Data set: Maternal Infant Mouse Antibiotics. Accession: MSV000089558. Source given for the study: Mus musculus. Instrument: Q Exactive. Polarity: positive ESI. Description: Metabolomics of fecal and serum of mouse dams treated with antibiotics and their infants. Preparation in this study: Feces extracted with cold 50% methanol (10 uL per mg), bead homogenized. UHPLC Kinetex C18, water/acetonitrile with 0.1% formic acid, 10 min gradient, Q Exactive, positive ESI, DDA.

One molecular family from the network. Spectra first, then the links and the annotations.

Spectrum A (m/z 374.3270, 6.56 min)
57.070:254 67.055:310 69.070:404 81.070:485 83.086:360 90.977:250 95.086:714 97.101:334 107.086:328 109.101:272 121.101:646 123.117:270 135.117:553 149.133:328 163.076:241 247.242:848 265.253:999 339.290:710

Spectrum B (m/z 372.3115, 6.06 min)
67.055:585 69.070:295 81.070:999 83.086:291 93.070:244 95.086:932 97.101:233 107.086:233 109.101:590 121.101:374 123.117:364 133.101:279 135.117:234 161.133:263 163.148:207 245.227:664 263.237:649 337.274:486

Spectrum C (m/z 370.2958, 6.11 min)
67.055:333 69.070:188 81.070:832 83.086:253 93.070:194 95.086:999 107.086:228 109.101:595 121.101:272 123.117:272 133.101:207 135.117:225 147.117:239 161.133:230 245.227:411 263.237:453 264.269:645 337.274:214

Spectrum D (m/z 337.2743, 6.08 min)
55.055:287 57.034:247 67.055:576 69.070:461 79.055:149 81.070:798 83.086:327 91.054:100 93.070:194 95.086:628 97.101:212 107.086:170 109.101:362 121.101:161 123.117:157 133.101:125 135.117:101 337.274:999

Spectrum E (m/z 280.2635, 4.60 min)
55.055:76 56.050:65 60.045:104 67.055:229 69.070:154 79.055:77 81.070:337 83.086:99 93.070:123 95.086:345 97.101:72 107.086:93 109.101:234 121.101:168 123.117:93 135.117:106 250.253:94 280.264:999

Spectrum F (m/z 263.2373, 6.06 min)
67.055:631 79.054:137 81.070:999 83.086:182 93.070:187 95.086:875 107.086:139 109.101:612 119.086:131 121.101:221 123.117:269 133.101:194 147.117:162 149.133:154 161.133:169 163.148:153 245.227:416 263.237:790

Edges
B vs F: delta m/z 109.074, +C3H11NO3
B vs C: delta m/z 2.016, +H2
A vs B: delta m/z 2.015, +H2
D vs F: delta m/z 74.037, +C3H6O2
E vs F: delta m/z 17.026, +H3N

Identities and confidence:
B: Assigned ions: 263.237 C18H31O+, 245.227 C18H29+, 95.086 C7H11+, 81.070 C6H9+. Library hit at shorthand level: MG 18:2 | C21H38O4 | [M+NH4]+. Belongs to monoacylglycerol.
F: Composition C18H31O+; not identified further. Likely class: Fatty Acyls. Co-elutes with B, which gives this ion as a fragment: possibly formed in the source.
C: Main product ions: 264.269 C18H34N+, 263.237 C18H31O+, 245.227 C18H29+, 109.101 C8H13+, 95.086 C7H11+, 81.070 C6H9+. Composition C21H40NO4+; not identified further.
A: C21H40O4, [M+NH4]+: MG 18:1 or an isomer (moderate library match). The chain is known only by its carbons and double bonds. Compound class: monoacylglycerol.
D: Fragments: 95.086 C7H11+, 81.070 C6H9+, 67.055 C5H7+. Composition C21H37O3+; not identified further.
E: Composition C18H34NO+; not identified further.
